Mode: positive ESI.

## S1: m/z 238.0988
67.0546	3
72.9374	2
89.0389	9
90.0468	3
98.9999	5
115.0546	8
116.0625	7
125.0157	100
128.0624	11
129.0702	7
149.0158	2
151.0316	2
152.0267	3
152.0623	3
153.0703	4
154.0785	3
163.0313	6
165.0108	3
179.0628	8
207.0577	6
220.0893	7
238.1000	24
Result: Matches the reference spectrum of Ketamine. Formula C13H16ClNO, ion [M+H]+, structure C1(=O)CCCCC1(NC)c1ccccc1Cl. Stereochemistry is not determined. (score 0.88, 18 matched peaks). Retention time: 1115 s. Collision energy 53.
Fragment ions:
- 67.0546 C5H7+
- 89.0389 C7H5+
- 98.9999 C5H4Cl+
- 115.0546 C9H7+
- 125.0157 C7H6Cl+ chlorobenzyl
- 128.0624 C10H8+•
- 129.0702 C10H9+
- 149.0158 C9H6Cl+
- 151.0316 C9H8Cl+
- 152.0267 C8H7ClN+
- 163.0313 C10H8Cl+
- 165.0108 C9H6ClO+
- 238.1000 C13H17ClNO+ precursor

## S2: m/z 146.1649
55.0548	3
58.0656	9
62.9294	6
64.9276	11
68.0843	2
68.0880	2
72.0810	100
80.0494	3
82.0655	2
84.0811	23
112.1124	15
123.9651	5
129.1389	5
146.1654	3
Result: [M+H]+ of spermidine (C7H19N3); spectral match. NCCCCNCCCN Stereochemistry is not determined. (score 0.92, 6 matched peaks). Retention time: 1115 s. Collision energy 53.
Fragment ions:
- 58.0656 C3H8N+
- 72.0810 C4H10N+ from *CCCCN
- 146.1654 C7H20N3+ precursor

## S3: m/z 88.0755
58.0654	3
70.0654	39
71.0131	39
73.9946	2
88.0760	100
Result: Likely formula C4H9NO ([M+H]+, ion C4H10NO+). Retention time: 1115 s. Collision energy 53.
Fragment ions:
- 58.0654 C3H8N+
- 70.0654 C4H8N+
- 88.0760 C4H10NO+ precursor
Structure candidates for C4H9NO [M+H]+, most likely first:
- 2-(1-Aziridinyl)ethanol, OCCN1CC1 (17%)
- pyrrolidin-3-ol, OC1CCNC1 (6%)
- Morpholine, C1COCCN1 (6%)
- 3-aminobutan-2-one, CC(=O)C(C)N (4%)
- none of these (67%)

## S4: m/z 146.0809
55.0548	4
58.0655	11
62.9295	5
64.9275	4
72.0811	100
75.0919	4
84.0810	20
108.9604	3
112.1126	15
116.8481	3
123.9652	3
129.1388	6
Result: Likely formula C6H11NO3 ([M+H]+, ion C6H12NO3+). Retention time: 1119 s. Collision energy 53.
Fragment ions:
- 55.0548 C4H7+
- 58.0655 C3H8N+
- 72.0811 C4H10N+
- 84.0810 C5H10N+

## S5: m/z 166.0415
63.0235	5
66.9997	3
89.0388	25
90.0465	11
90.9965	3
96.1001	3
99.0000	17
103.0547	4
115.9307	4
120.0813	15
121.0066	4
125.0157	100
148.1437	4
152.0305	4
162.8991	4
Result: The ion is C9H9ClN+. Class: Benzene and substituted derivatives. Retention time: 1122 s. Collision energy 53.
Fragment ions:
- 63.0235 C5H3+
- 89.0388 C7H5+
- 90.0465 C7H6+•
- 99.0000 C5H4Cl+
- 103.0547 C8H7+
- 125.0157 C7H6Cl+

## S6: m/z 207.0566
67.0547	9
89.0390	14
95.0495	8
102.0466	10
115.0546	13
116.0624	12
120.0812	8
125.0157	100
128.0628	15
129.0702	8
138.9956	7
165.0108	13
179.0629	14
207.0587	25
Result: The ion is C12H12ClO+. Retention time: 1129 s. Collision energy 53.
Fragment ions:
- 67.0547 C5H7+
- 89.0390 C7H5+
- 95.0495 C6H7O+
- 102.0466 C8H6+•
- 115.0546 C9H7+
- 116.0624 C9H8+•
- 125.0157 C7H6Cl+
- 128.0628 C10H8+•
- 129.0702 C10H9+
- 138.9956 C7H4ClO+
- 165.0108 C9H6ClO+
- 179.0629 C11H12Cl+
- 207.0587 C12H12ClO+ precursor
Structure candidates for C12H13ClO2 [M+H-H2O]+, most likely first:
- 2-(2-chlorophenyl)-2-hydroxycyclohexan-1-one, O=C1CCCCC1(O)c1ccccc1Cl (15%)
- none of these (85%)

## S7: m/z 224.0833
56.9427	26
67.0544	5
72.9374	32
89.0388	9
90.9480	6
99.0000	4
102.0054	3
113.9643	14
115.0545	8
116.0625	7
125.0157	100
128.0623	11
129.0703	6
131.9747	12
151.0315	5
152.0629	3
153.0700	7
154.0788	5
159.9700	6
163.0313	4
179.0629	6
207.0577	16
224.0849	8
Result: The ion is C12H15ClNO+. Retention time: 1132 s. Collision energy 53.
Fragment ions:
- 67.0544 C5H7+
- 89.0388 C7H5+
- 99.0000 C5H4Cl+
- 115.0545 C9H7+
- 125.0157 C7H6Cl+
- 128.0623 C10H8+•
- 129.0703 C10H9+
- 151.0315 C9H8Cl+
- 179.0629 C11H12Cl+
- 207.0577 C12H12ClO+
- 224.0849 C12H15ClNO+ precursor

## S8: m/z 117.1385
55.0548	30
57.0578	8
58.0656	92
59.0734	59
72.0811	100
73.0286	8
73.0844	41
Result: The ion is C6H17N2+. Retention time: 1132 s. Collision energy 53.
Fragment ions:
- 55.0548 C4H7+
- 58.0656 C3H8N+
- 72.0811 C4H10N+

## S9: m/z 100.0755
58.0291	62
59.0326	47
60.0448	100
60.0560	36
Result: The ion is C5H10NO+. Retention time: 1132 s. Collision energy 53.
Fragment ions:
- 58.0291 C2H4NO+
- 60.0448 C2H6NO+

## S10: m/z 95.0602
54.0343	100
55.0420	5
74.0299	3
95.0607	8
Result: The ion is C5H7N2+. Retention time: 1135 s. Collision energy 53.
Fragment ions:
- 54.0343 C3H4N+
- 95.0607 C5H7N2+ precursor

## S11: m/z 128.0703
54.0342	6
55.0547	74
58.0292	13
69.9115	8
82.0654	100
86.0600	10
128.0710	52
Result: The ion is C6H10NO2+. Retention time: 1135 s. Collision energy 53.
Fragment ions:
- 54.0342 C3H4N+
- 55.0547 C4H7+
- 58.0292 C2H4NO+
- 82.0654 C5H8N+
- 86.0600 C4H8NO+
- 128.0710 C6H10NO2+ precursor

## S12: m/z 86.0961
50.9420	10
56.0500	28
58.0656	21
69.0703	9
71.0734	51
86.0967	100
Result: The ion is C5H12N+. Class: Organonitrogen compounds. Retention time: 1136 s. Collision energy 53.
Fragment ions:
- 56.0500 C3H6N+
- 58.0656 C3H8N+
- 69.0703 C5H9+
- 86.0967 C5H12N+ precursor

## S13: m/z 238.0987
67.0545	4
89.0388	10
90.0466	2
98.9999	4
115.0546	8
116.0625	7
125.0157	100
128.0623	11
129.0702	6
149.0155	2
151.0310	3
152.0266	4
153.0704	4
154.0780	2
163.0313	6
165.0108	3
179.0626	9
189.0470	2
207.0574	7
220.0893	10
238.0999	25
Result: Ketamine, C13H16ClNO, [M+H]+, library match (level 2). SMILES CNC1(c2ccccc2Cl)CCCCC1=O. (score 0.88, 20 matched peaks). Retention time: 1138 s. Collision energy 53.
Fragment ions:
- 67.0545 C5H7+
- 89.0388 C7H5+
- 98.9999 C5H4Cl+
- 115.0546 C9H7+
- 125.0157 C7H6Cl+ chlorobenzyl
- 128.0623 C10H8+•
- 129.0702 C10H9+
- 149.0155 C9H6Cl+
- 151.0310 C9H8Cl+
- 152.0266 C8H7ClN+
- 163.0313 C10H8Cl+
- 165.0108 C9H6ClO+
- 238.0999 C13H17ClNO+ precursor

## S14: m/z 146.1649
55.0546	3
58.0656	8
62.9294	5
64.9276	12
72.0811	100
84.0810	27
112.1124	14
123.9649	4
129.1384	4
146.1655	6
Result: [M+H]+ of spermidine (C7H19N3); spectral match. NCCCCNCCCN Regioisomers cannot be ruled out by MS2. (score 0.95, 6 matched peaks). Retention time: 1138 s. Collision energy 53.
Fragment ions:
- 58.0656 C3H8N+
- 72.0811 C4H10N+ from *CCCCN
- 146.1655 C7H20N3+ precursor

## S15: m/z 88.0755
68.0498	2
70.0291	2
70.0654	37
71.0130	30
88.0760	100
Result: Likely formula C4H9NO ([M+H]+, ion C4H10NO+). Retention time: 1139 s. Collision energy 53.
Fragment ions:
- 70.0654 C4H8N+
- 88.0760 C4H10NO+ precursor
Structure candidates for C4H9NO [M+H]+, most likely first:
- 2-(1-Aziridinyl)ethanol, OCCN1CC1 (17%)
- pyrrolidin-3-ol, OC1CCNC1 (6%)
- Morpholine, C1COCCN1 (6%)
- 3-aminobutan-2-one, CC(=O)C(C)N (4%)
- none of these (67%)

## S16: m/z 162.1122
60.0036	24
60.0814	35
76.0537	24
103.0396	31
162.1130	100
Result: The ion is C7H16NO3+. Retention time: 1142 s. Collision energy 53.
Fragment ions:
- 60.0814 C3H10N+
- 103.0396 C4H7O3+
- 162.1130 C7H16NO3+ precursor

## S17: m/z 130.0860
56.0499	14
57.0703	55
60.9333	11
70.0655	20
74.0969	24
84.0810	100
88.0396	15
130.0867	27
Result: Likely formula C6H11NO2 ([M+H]+, ion C6H12NO2+). Retention time: 1145 s. Collision energy 53.
Fragment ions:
- 56.0499 C3H6N+
- 57.0703 C4H9+
- 70.0655 C4H8N+
- 74.0969 C4H12N+
- 84.0810 C5H10N+
- 88.0396 C3H6NO2+
- 130.0867 C6H12NO2+ precursor
Structure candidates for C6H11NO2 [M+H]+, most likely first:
- Pipecolic acid, O=C(O)C1CCCCN1 (16%)
- 2-iminohexanoic acid, CCCCC(=N)C(=O)O (4%)
- none of these (80%)

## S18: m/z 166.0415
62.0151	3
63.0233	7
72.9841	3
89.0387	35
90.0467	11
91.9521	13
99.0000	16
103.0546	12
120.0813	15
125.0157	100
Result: The ion is C9H9ClN+. Class: Benzene and substituted derivatives. Retention time: 1146 s. Collision energy 53.
Fragment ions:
- 63.0233 C5H3+
- 89.0387 C7H5+
- 90.0467 C7H6+•
- 99.0000 C5H4Cl+
- 103.0546 C8H7+
- 125.0157 C7H6Cl+

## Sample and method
Source: Rattus norvegicus
Instrument: Thermo Q Exactive Orbitrap
Dose: 15 mg/kg/day
Time: 3 weeks treatment
Health: control (group housed)
Treatment: fluoxetine
Material: serum
This injection: group: Control
Dataset: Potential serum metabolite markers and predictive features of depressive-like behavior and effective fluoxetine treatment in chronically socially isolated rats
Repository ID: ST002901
